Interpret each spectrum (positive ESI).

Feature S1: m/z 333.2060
81.070 169 C6H9+
93.070 225 C7H9+
95.086 212 C7H11+
105.070 159 C8H9+
107.085 350 C8H11+
109.101 216 C8H13+
119.086 203 C9H11+
121.101 192 C9H13+
131.086 190 C10H11+
133.101 205
135.080 259
145.101 248
147.117 157 C11H15+ (C9H14O4 lost)
149.096 188 C10H13O+ (C10H16O3 lost)
157.101 198
159.117 229 C12H15+ (C8H14O4 lost)
161.096 168 C11H13O+ (C9H16O3 lost)
171.117 174 C13H15+ (C7H14O4 lost)
173.096 162 C12H13O+ (C8H16O3 lost)
185.133 155 C14H17+ (C6H12O4 lost)
191.107 165 C12H15O2+ (C8H14O2 lost)
195.117 182
199.112 174 C14H15O+ (C6H14O3 lost)
213.127 166 C15H17O+ (C5H12O3 lost)
213.163 154 C16H21+ (C4H8O4 lost)
223.148 335 C17H19+ (C3H10O4 lost)
237.164 269 C18H21+ (C2H8O4 lost)
241.159 256 C17H21O+ (C3H8O3 lost)
255.174 624 C18H23O+ (C2H6O3 lost)
265.158 433 C19H21O+ (CH8O3 lost)
273.185 248 C18H25O2+ (C2H4O2 lost)
283.169 999 C19H23O2+ (CH6O2 lost)
287.200 208 C19H27O2+ (CH2O2 lost)
301.179 546 C19H25O3+ (CH4O lost)
315.195 479 C20H27O3+ (H2O lost)
333.206 685 C20H29O4+ precursor
Call: The ion is C20H29O4+. RT 9.8 min.

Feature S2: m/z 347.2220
81.070 314 C6H9+
93.070 259 C7H9+
95.085 305 C7H11+
105.070 326 C8H9+
107.085 493 C8H11+
109.101 279 C8H13+
119.086 313 C9H11+
121.101 350 C9H13+
131.085 261 C10H11+
133.101 290
135.081 242
145.101 392
157.101 315
159.117 413 C12H15+ (C9H16O4 lost)
161.096 324 C11H13O+ (C10H18O3 lost)
171.117 320 C13H15+ (C8H16O4 lost)
173.096 321 C12H13O+ (C9H18O3 lost)
183.117 242 C14H15+ (C7H16O4 lost)
185.132 290 C14H17+ (C7H14O4 lost)
195.117 257
209.132 275
213.127 290 C15H17O+ (C6H14O3 lost)
223.149 290
227.143 300 C16H19O+ (C5H12O3 lost)
241.159 363 C17H21O+ (C4H10O3 lost)
255.138 270
255.175 267 C18H23O+ (C3H8O3 lost)
269.153 245 C18H21O2+ (C3H10O2 lost)
283.169 481 C19H23O2+ (C2H8O2 lost)
287.164 339 C18H23O3+ (C3H8O lost)
297.184 385 C20H25O2+ (CH6O2 lost)
315.158 379
315.196 469 C20H27O3+ (CH4O lost)
329.174 255
329.211 506 C21H29O3+ (H2O lost)
347.222 999 C21H31O4+ precursor
Call: The ion is C21H31O4+. RT 9.8 min.

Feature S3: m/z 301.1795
81.070 230 C6H9+
93.070 180 C7H9+
95.086 160 C7H11+
105.070 174 C8H9+ (C11H16O3 lost)
107.085 224 C8H11+ (C11H14O3 lost)
109.101 155 C8H13+ (C11H12O3 lost)
119.086 245 C9H11+ (C10H14O3 lost)
121.101 203 C9H13+ (C10H12O3 lost)
131.085 176 C10H11+ (C9H14O3 lost)
133.101 226
135.080 154
143.085 158 C11H11+ (C8H14O3 lost)
145.101 272
157.102 236
159.117 293 C12H15+ (C7H10O3 lost)
171.117 215 C13H15+ (C6H10O3 lost)
173.132 194 C13H17+ (C6H8O3 lost)
181.101 135 C14H13+ (C5H12O3 lost)
183.117 141 C14H15+ (C5H10O3 lost)
185.133 214 C14H17+ (C5H8O3 lost)
197.132 156 C15H17+ (C4H8O3 lost)
199.112 140 C14H15O+ (C5H10O2 lost)
199.148 162 C15H19+ (C4H6O3 lost)
209.133 221 C16H17+ (C3H8O3 lost)
213.128 150 C15H17O+ (C4H8O2 lost)
213.164 136 C16H21+ (C3H4O3 lost)
223.148 185 C17H19+ (C2H6O3 lost)
227.142 197 C16H19O+ (C3H6O2 lost)
241.122 149 C16H17O2+ (C3H8O lost)
241.159 211 C17H21O+ (C2H4O2 lost)
255.174 258 C18H23O+ (CH2O2 lost)
265.158 155 C19H21O+ (2 H2O lost)
269.153 208 C18H21O2+ (CH4O lost)
283.169 460 C19H23O2+ (H2O lost)
283.282 178
301.179 999 C19H25O3+ precursor
Call: The ion is C19H25O3+. May be an in-source fragment of S1. RT 9.8 min.

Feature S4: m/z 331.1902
81.070 200 C6H9+
93.070 189 C7H9+
95.086 220 C7H11+
105.070 215 C8H9+
107.086 306 C8H11+
109.065 228 C7H9O+
109.101 174 C8H13+
111.080 341 C7H11O+
119.086 276 C9H11+
121.101 172 C9H13+
133.101 225
143.085 180 C11H11+ (C9H16O4 lost)
145.101 234
147.117 171 C11H15+ (C9H12O4 lost)
157.101 255
159.117 209 C12H15+ (C8H12O4 lost)
161.096 214 C11H13O+ (C9H14O3 lost)
169.101 181 C13H13+ (C7H14O4 lost)
171.117 202 C13H15+ (C7H12O4 lost)
183.117 234 C14H15+ (C6H12O4 lost)
187.112 167 C13H15O+ (C7H12O3 lost)
189.128 197 C13H17O+ (C7H10O3 lost)
197.132 282 C15H17+ (C5H10O4 lost)
211.112 177 C15H15O+ (C5H12O3 lost)
211.148 206 C16H19+ (C4H8O4 lost)
217.122 255 C14H17O2+ (C6H10O2 lost)
239.143 260 C17H19O+ (C3H8O3 lost)
253.160 222 C18H21O+ (C2H6O3 lost)
257.153 205 C17H21O2+ (C3H6O2 lost)
271.169 390 C18H23O2+ (C2H4O2 lost)
281.153 211 C19H21O2+ (CH6O2 lost)
285.185 267 C19H25O2+ (CH2O2 lost)
299.164 357 C19H23O3+ (CH4O lost)
313.179 396 C20H25O3+ (H2O lost)
313.216 168
331.190 999 C20H27O4+ precursor
Call: The ion is C20H27O4+. RT 9.8 min.

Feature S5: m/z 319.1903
81.070 287 C6H9+
93.070 272 C7H9+
95.049 207 C6H7O+
95.086 394 C7H11+
105.070 263 C8H9+
107.085 384 C8H11+
109.065 234 C7H9O+
109.101 309 C8H13+
119.086 377 C9H11+
121.101 311 C9H13+ (C10H14O4 lost)
131.085 269 C10H11+ (C9H16O4 lost)
133.101 301
135.080 228
145.101 381
147.117 205 C11H15+ (C8H12O4 lost)
149.096 290 C10H13O+ (C9H14O3 lost)
157.101 276
159.117 356 C12H15+ (C7H12O4 lost)
161.096 215 C11H13O+ (C8H14O3 lost)
171.117 386 C13H15+ (C6H12O4 lost)
173.096 214 C12H13O+ (C7H14O3 lost)
173.133 222 C13H17+ (C6H10O4 lost)
185.132 285 C14H17+ (C5H10O4 lost)
199.112 235 C14H15O+ (C5H12O3 lost)
199.148 300 C15H19+ (C4H8O4 lost)
213.127 207 C15H17O+ (C4H10O3 lost)
227.143 378 C16H19O+ (C3H8O3 lost)
241.159 326 C17H21O+ (C2H6O3 lost)
245.154 299 C16H21O2+ (C3H6O2 lost)
259.169 399 C17H23O2+ (C2H4O2 lost)
269.154 287 C18H21O2+ (CH6O2 lost)
273.185 307 C18H25O2+ (CH2O2 lost)
287.164 513 C18H23O3+ (CH4O lost)
301.180 524 C19H25O3+ (H2O lost)
301.216 409
319.190 999 C19H27O4+ precursor
Call: The ion is C19H27O4+. RT 9.8 min.

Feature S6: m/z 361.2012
81.070 306 C6H9+
93.070 377 C7H9+
95.049 538 C6H7O+
95.086 345 C7H11+
105.070 332 C8H9+
107.086 413 C8H11+
109.101 230 C8H13+
119.085 352 C9H11+
121.101 323 C9H13+
123.080 234 C8H11O+
131.086 281 C10H11+
133.101 318
135.081 396
145.101 420
149.096 257 C10H13O+
157.101 388
159.117 317 C12H15+
161.097 254 C11H13O+
171.116 233 C13H15+ (C8H14O5 lost)
173.096 280 C12H13O+ (C9H16O4 lost)
183.117 239 C14H15+ (C7H14O5 lost)
185.133 229 C14H17+ (C7H12O5 lost)
209.133 250 C16H17+ (C5H12O5 lost)
213.128 242 C15H17O+ (C6H12O4 lost)
223.149 228 C17H19+ (C4H10O5 lost)
251.143 246 C18H19O+ (C3H10O4 lost)
255.138 263 C17H19O2+ (C4H10O3 lost)
269.154 458 C18H21O2+ (C3H8O3 lost)
283.169 406 C19H23O2+ (C2H6O3 lost)
297.149 255 C19H21O3+ (C2H8O2 lost)
301.180 307 C19H25O3+ (C2H4O2 lost)
311.164 286 C20H23O3+ (CH6O2 lost)
329.175 477 C20H25O4+ (CH4O lost)
343.190 331 C21H27O4+ (H2O lost)
343.227 234
361.200 999 C21H29O5+ precursor
Call: The ion is C21H29O5+. RT 9.8 min.

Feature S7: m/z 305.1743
81.070 121 C6H9+
93.070 120 C7H9+
95.086 128 C7H11+
105.070 100 C8H9+
107.085 170 C8H11+ (C10H14O4 lost)
109.065 101 C7H9O+ (C11H16O3 lost)
109.101 160 C8H13+ (C10H12O4 lost)
119.086 145 C9H11+ (C9H14O4 lost)
121.101 121 C9H13+ (C9H12O4 lost)
131.086 97 C10H11+ (C8H14O4 lost)
133.101 152
135.080 103
143.086 107 C11H11+ (C7H14O4 lost)
145.101 155
147.117 116 C11H15+ (C7H10O4 lost)
149.096 96 C10H13O+ (C8H12O3 lost)
157.101 162
159.117 167 C12H15+ (C6H10O4 lost)
171.117 185 C13H15+ (C5H10O4 lost)
173.132 112 C13H17+ (C5H8O4 lost)
175.112 95 C12H15O+ (C6H10O3 lost)
185.096 107 C13H13O+ (C5H12O3 lost)
185.132 184 C14H17+ (C4H8O4 lost)
199.112 111 C14H15O+ (C4H10O3 lost)
199.148 112 C15H19+ (C3H6O4 lost)
213.127 187 C15H17O+ (C3H8O3 lost)
227.143 162 C16H19O+ (C2H6O3 lost)
231.138 101 C15H19O2+ (C3H6O2 lost)
245.154 161 C16H21O2+ (C2H4O2 lost)
255.138 110 C17H19O2+ (CH6O2 lost)
259.169 99 C17H23O2+ (CH2O2 lost)
273.148 215 C17H21O3+ (CH4O lost)
273.185 125
287.164 145 C18H23O3+ (H2O lost)
287.200 184
305.174 999 C18H25O4+ precursor
Call: The ion is C18H25O4+. RT 9.8 min.

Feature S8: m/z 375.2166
81.070 166 C6H9+
93.070 190 C7H9+
95.049 138 C6H7O+
95.085 257 C7H11+
105.070 176 C8H9+
107.086 212 C8H11+
109.101 152 C8H13+
119.086 268 C9H11+
121.101 148 C9H13+
123.081 144 C8H11O+
131.086 192 C10H11+
133.101 213
135.080 138
143.085 122 C11H11+
145.101 217
147.116 137 C11H15+
149.096 143 C10H13O+
157.102 173
159.117 190 C12H15+
161.096 137 C11H13O+
171.117 150 C13H15+
173.096 150 C12H13O+
173.133 125 C13H17+
183.117 131 C14H15+ (C8H16O5 lost)
185.133 141 C14H17+ (C8H14O5 lost)
187.112 148 C13H15O+ (C9H16O4 lost)
189.128 113 C13H17O+ (C9H14O4 lost)
197.132 128 C15H17+ (C7H14O5 lost)
213.127 128 C15H17O+ (C7H14O4 lost)
283.169 158 C19H23O2+ (C3H8O3 lost)
297.185 154 C20H25O2+ (C2H6O3 lost)
315.196 157 C20H27O3+ (C2H4O2 lost)
325.180 114 C21H25O3+ (CH6O2 lost)
343.190 182 C21H27O4+ (CH4O lost)
357.205 249 C22H29O4+ (H2O lost)
375.215 999 C22H31O5+ precursor
Call: The ion is C22H31O5+. RT 9.8 min.

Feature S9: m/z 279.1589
81.070 398 C6H9+ (C10H14O4 lost)
93.070 381 C7H9+ (C9H14O4 lost)
95.086 435 C7H11+ (C9H12O4 lost)
105.070 497 C8H9+ (C8H14O4 lost)
107.086 495 C8H11+ (C8H12O4 lost)
109.065 347 C7H9O+ (C9H14O3 lost)
109.101 378 C8H13+ (C8H10O4 lost)
119.086 421 C9H11+ (C7H12O4 lost)
121.101 460 C9H13+ (C7H10O4 lost)
131.085 443 C10H11+ (C6H12O4 lost)
133.101 437
135.080 285
145.101 746
147.117 380 C11H15+ (C5H8O4 lost)
149.096 371 C10H13O+ (C6H10O3 lost)
159.081 286 C11H11O+ (C5H12O3 lost)
159.117 886 C12H15+ (C4H8O4 lost)
161.096 273 C11H13O+ (C5H10O3 lost)
173.096 382 C12H13O+ (C4H10O3 lost)
173.133 399 C13H17+ (C3H6O4 lost)
187.112 751 C13H15O+ (C3H8O3 lost)
187.148 288 C14H19+ (C2H4O4 lost)
191.107 317 C12H15O2+ (C4H8O2 lost)
201.127 571 C14H17O+ (C2H6O3 lost)
205.122 572 C13H17O2+ (C3H6O2 lost)
215.108 281
219.138 999 C14H19O2+ (C2H4O2 lost)
219.174 278
229.122 300 C15H17O2+ (CH6O2 lost)
229.159 320
237.128 371
247.094 300
247.133 862 C15H19O3+ (CH4O lost)
247.169 524
261.147 278
261.185 382
Call: The ion is C16H23O4+. RT 9.8 min.

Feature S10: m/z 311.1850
81.070 733 C6H9+
93.070 566 C7H9+
95.049 455 C6H7O+
95.086 815 C7H11+
105.070 508 C8H9+
107.086 755 C8H11+
109.065 603 C7H9O+
109.101 491 C8H13+
115.075 893 C6H11O2+ (C11H16O3 lost)
119.086 583 C9H11+ (C8H16O5 lost)
121.101 675 C9H13+ (C8H14O5 lost)
123.081 571 C8H11O+ (C9H16O4 lost)
123.117 409 C9H15+ (C8H12O5 lost)
131.085 413 C10H11+ (C7H16O5 lost)
133.101 716
135.081 540
137.096 474 C9H13O+ (C8H14O4 lost)
145.101 716
151.111 448 C10H15O+ (C7H12O4 lost)
159.117 845 C12H15+ (C5H12O5 lost)
161.096 407 C11H13O+ (C6H14O4 lost)
173.096 505
173.133 489 C13H17+ (C4H10O5 lost)
179.107 416 C11H15O2+ (C6H12O3 lost)
187.111 692
191.143 430 C13H19O+ (C4H8O4 lost)
201.127 999 C14H17O+ (C3H10O4 lost)
205.122 498 C13H17O2+ (C4H10O3 lost)
209.115 469
219.138 758 C14H19O2+ (C3H8O3 lost)
229.122 437 C15H17O2+ (C2H10O3 lost)
233.153 697 C15H21O2+ (C2H6O3 lost)
237.130 570
247.132 590
261.149 700 C16H21O3+ (CH6O2 lost)
279.161 640
Call: The ion is C17H27O5+. RT 9.9 min.

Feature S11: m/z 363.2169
81.070 403 C6H9+
93.070 448 C7H9+
95.049 345 C6H7O+
95.086 486 C7H11+
105.070 327 C8H9+
107.085 539 C8H11+
109.065 350 C7H9O+
109.101 308 C8H13+
119.086 519 C9H11+
121.101 428 C9H13+
133.101 429
135.081 300
145.101 413
147.081 284 C10H11O+
147.117 318 C11H15+
157.101 359
159.117 391 C12H15+
161.096 309 C11H13O+
171.117 352 C13H15+ (C8H16O5 lost)
175.111 283 C12H15O+ (C9H16O4 lost)
183.116 302 C14H15+ (C7H16O5 lost)
197.133 320 C15H17+ (C6H14O5 lost)
201.127 284 C14H17O+ (C7H14O4 lost)
211.149 337 C16H19+ (C5H12O5 lost)
225.164 271 C17H21+ (C4H10O5 lost)
239.143 274
253.159 517 C18H21O+ (C3H10O4 lost)
257.154 303 C17H21O2+ (C4H10O3 lost)
271.169 506 C18H23O2+ (C3H8O3 lost)
285.184 440 C19H25O2+ (C2H6O3 lost)
299.164 354 C19H23O3+ (C2H8O2 lost)
303.195 382 C19H27O3+ (C2H4O2 lost)
313.179 490 C20H25O3+ (CH6O2 lost)
331.190 734 C20H27O4+ (CH4O lost)
345.207 455 C21H29O4+ (H2O lost)
363.216 999 C21H31O5+ precursor
Call: The ion is C21H31O5+. RT 9.9 min.

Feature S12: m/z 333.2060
81.070 199 C6H9+
93.070 207 C7H9+
95.086 314 C7H11+
105.070 255 C8H9+
107.086 333 C8H11+
109.065 209 C7H9O+
109.101 191 C8H13+
119.086 332 C9H11+
121.101 315 C9H13+
123.080 190 C8H11O+
131.086 178 C10H11+
133.101 250
135.080 214
145.101 425
147.117 203 C11H15+ (C9H14O4 lost)
149.096 220 C10H13O+ (C10H16O3 lost)
157.101 240
159.117 218 C12H15+ (C8H14O4 lost)
163.112 391 C11H15O+ (C9H14O3 lost)
171.117 218 C13H15+ (C7H14O4 lost)
173.096 241 C12H13O+ (C8H16O3 lost)
185.133 246 C14H17+ (C6H12O4 lost)
191.107 234 C12H15O2+ (C8H14O2 lost)
199.112 229 C14H15O+ (C6H14O3 lost)
223.148 176 C17H19+ (C3H10O4 lost)
241.159 234 C17H21O+ (C3H8O3 lost)
255.174 324 C18H23O+ (C2H6O3 lost)
273.185 294 C18H25O2+ (C2H4O2 lost)
283.169 383 C19H23O2+ (CH6O2 lost)
287.200 282 C19H27O2+ (CH2O2 lost)
297.184 182 C20H25O2+ (2 H2O lost)
301.143 178
301.180 613 C19H25O3+ (CH4O lost)
303.195 331 C19H27O3+ (CH2O lost)
315.196 605 C20H27O3+ (H2O lost)
333.206 999 C20H29O4+ precursor
Call: The ion is C20H29O4+. RT 9.9 min.

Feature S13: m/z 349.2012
81.070 381 C6H9+
85.065 263 C5H9O+
93.070 397 C7H9+
95.085 455 C7H11+
105.070 341 C8H9+
107.086 528 C8H11+
109.065 432 C7H9O+
109.101 263 C8H13+
119.086 493 C9H11+
121.101 369 C9H13+
123.080 273 C8H11O+
133.101 524
135.080 416
143.085 272 C11H11+
145.101 358
147.117 327 C11H15+
157.101 440
159.117 362 C12H15+ (C8H14O5 lost)
161.096 344 C11H13O+ (C9H16O4 lost)
171.116 329 C13H15+ (C7H14O5 lost)
173.132 350 C13H17+ (C7H12O5 lost)
183.117 292 C14H15+ (C6H14O5 lost)
197.133 345 C15H17+ (C5H12O5 lost)
211.148 309 C16H19+ (C4H10O5 lost)
253.159 301 C18H21O+ (C2H8O4 lost)
257.153 389 C17H21O2+ (C3H8O3 lost)
271.169 473 C18H23O2+ (C2H6O3 lost)
285.184 314 C19H25O2+ (CH2O2 + H2O lost)
289.180 324 C18H25O3+ (C2H4O2 lost)
299.164 422 C19H23O3+ (CH6O2 lost)
299.200 339
317.174 620 C19H25O4+ (CH4O lost)
317.211 325
331.190 466 C20H27O4+ (H2O lost)
331.227 352
349.200 999 C20H29O5+ precursor
Call: The ion is C20H29O5+. RT 9.9 min.

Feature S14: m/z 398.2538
81.070 167 C6H9+
93.070 154 C7H9+
95.086 150 C7H11+
107.086 202 C8H11+
109.065 124 C7H9O+
109.101 130 C8H13+
119.086 187 C9H11+
121.101 161 C9H13+
133.101 208
135.081 135
145.101 137
157.101 157
185.132 148 C14H17+
211.148 204 C16H19+ (C5H17NO6 lost)
225.164 180
227.143 282
235.150 203
239.143 137
253.159 564 C18H21O+ (C3H15NO5 lost)
257.154 211
271.169 999 C18H23O2+ (C3H13NO4 lost)
281.154 305 C19H21O2+ (C2H15NO4 lost)
285.185 355 C19H25O2+ (C2H11NO4 lost)
289.180 188 C18H25O3+ (C3H11NO3 lost)
299.164 925 C19H23O3+ (C2H13NO3 lost)
303.195 276 C19H27O3+ (C2H9NO3 lost)
313.180 241 C20H25O3+ (CH11NO3 lost)
317.174 317 C19H25O4+ (C2H11NO2 lost)
317.243 129
321.206 137 C19H29O4+ (C2H7NO2 lost)
331.190 899 C20H27O4+ (CH9NO2 lost)
335.222 131 C20H31O4+ (CH5NO2 lost)
349.201 483 C20H29O5+ (CH7NO lost)
363.217 391 C21H31O5+ (H2O + NH3 lost)
380.318 216
381.228 247 C21H33O6+ (NH3 lost)
Call: C21H36NO6+; most likely C21H32O6 as [M+NH4]+. No structure assigned. RT 9.9 min.

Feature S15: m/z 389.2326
81.070 290 C6H9+
85.065 203
93.070 293 C7H9+
95.086 397 C7H11+
97.065 191 C6H9O+
105.070 260 C8H9+
107.086 433 C8H11+
109.065 235 C7H9O+
109.101 323
119.086 394 C9H11+
121.101 353 C9H13+
123.080 219 C8H11O+
131.086 273 C10H11+
133.101 309
135.080 231
145.101 313
147.117 229 C11H15+
149.096 254 C10H13O+
157.102 300
159.081 204 C11H11O+
159.117 362 C12H15+
161.097 219 C11H13O+
169.101 190 C13H13+
171.116 277 C13H15+
173.096 198 C12H13O+
173.132 300 C13H17+
183.117 188 C14H15+
187.111 246 C13H15O+
195.117 235 C15H15+ (C8H18O5 lost)
197.133 215 C15H17+ (C8H16O5 lost)
223.149 195 C17H19+ (C6H14O5 lost)
339.196 300
357.171 218
357.206 232
371.221 390
389.232 999 C23H33O5+ precursor
Call: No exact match. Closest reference: Corticosterone, CC12CCC(=O)C=C1CCC1C2C(O)CC2(C)C(C(=O)CO)CCC12 ([M+H]+ 347.2217), shifted by +42.0106 (+C2H2O). Formula C23H32O5, [M+H]+. Treat the relationship as a lead only. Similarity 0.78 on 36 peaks. RT 9.9 min.

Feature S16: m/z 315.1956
81.070 24
93.070 27
95.049 23
95.086 23
105.034 214 C7H5O+
107.085 27
109.101 38
119.086 33
131.085 22
133.101 28
143.085 22
145.101 35
149.060 999 C9H9O2+ (C11H18O lost)
157.101 24
159.117 28
171.117 27
173.096 25
185.096 30
195.117 35
197.133 26
209.133 34
213.127 26
223.064 29
223.113 45
223.149 26
225.043 44
237.164 25
241.123 35
241.160 24
255.139 24
255.174 46 C18H23O+ (C2H4O2 lost)
269.190 27
279.174 25
283.169 43 C19H23O2+ (CH4O lost)
297.184 78 C20H25O2+ (H2O lost)
315.195 134 C20H27O3+ precursor
Call: The ion is C20H27O3+. RT 9.9 min.

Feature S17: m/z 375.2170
81.070 280 C6H9+
85.065 199 C5H9O+
93.070 328 C7H9+
95.049 260 C6H7O+
95.086 370 C7H11+
105.070 273 C8H9+
107.086 400 C8H11+
109.065 277 C7H9O+
109.101 292 C8H13+
119.086 315 C9H11+
121.101 287 C9H13+
123.080 210 C8H11O+
131.086 244 C10H11+
133.101 309
135.080 245
145.101 336
147.117 213 C11H15+
157.101 285
159.117 292 C12H15+
161.096 197 C11H13O+
171.117 235 C13H15+
173.096 212 C12H13O+
173.133 249 C13H17+
183.116 200 C14H15+ (C8H16O5 lost)
185.133 235 C14H17+ (C8H14O5 lost)
187.112 213 C13H15O+ (C9H16O4 lost)
195.117 204 C15H15+ (C7H16O5 lost)
213.128 214 C15H17O+ (C7H14O4 lost)
283.169 215 C19H23O2+ (C3H8O3 lost)
297.185 250 C20H25O2+ (C2H6O3 lost)
325.180 233 C21H25O3+ (CH6O2 lost)
325.216 294
343.191 344 C21H27O4+ (CH4O lost)
357.206 257 C22H29O4+ (H2O lost)
357.240 206
375.215 999 C22H31O5+ precursor
Call: The ion is C22H31O5+. RT 9.9 min.

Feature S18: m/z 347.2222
81.070 302 C6H9+
83.049 202 C5H7O+
83.086 209 C6H11+
93.070 330 C7H9+
95.086 298 C7H11+
97.065 195 C6H9O+
105.070 273 C8H9+
107.086 346 C8H11+
109.065 230 C7H9O+
109.101 218 C8H13+
119.086 335 C9H11+
121.101 364 C9H13+
131.086 199 C10H11+
133.101 318
135.081 198
145.101 441
149.096 231
157.101 340
159.117 289 C12H15+ (C9H16O4 lost)
163.112 355
171.117 281 C13H15+ (C8H16O4 lost)
175.112 416
185.133 250 C14H17+ (C7H14O4 lost)
195.117 210
213.128 199
227.144 209
255.139 194
255.174 196 C18H23O+ (C3H8O3 lost)
269.155 238
297.148 341
297.184 317 C20H25O2+ (CH6O2 lost)
303.196 242 C19H27O3+ (C2H4O lost)
315.159 213
315.195 328 C20H27O3+ (CH4O lost)
329.211 986 C21H29O3+ (H2O lost)
347.222 999 C21H31O4+ precursor
Call: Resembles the [M+H-H2O]+ spectrum of Aldosterone (CC12CCC(=O)C=C1CCC1C2C(O)CC2(C=O)C(C(=O)CO)CCC12, m/z 343.1904); the precursor differs by +H4. Ion formula C21H31O4+. The formula is firmer than the structure. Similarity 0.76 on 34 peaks. RT 10.0 min.

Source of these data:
Source given for the study: environmental samples
Acquired on: Q Exactive
Preparation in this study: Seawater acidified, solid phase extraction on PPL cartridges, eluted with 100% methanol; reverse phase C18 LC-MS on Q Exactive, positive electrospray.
Extract: solid phase extraction (PPL), methanol
Method: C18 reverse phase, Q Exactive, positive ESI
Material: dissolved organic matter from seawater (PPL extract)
Title: Lab ETNP 2017 and 2018
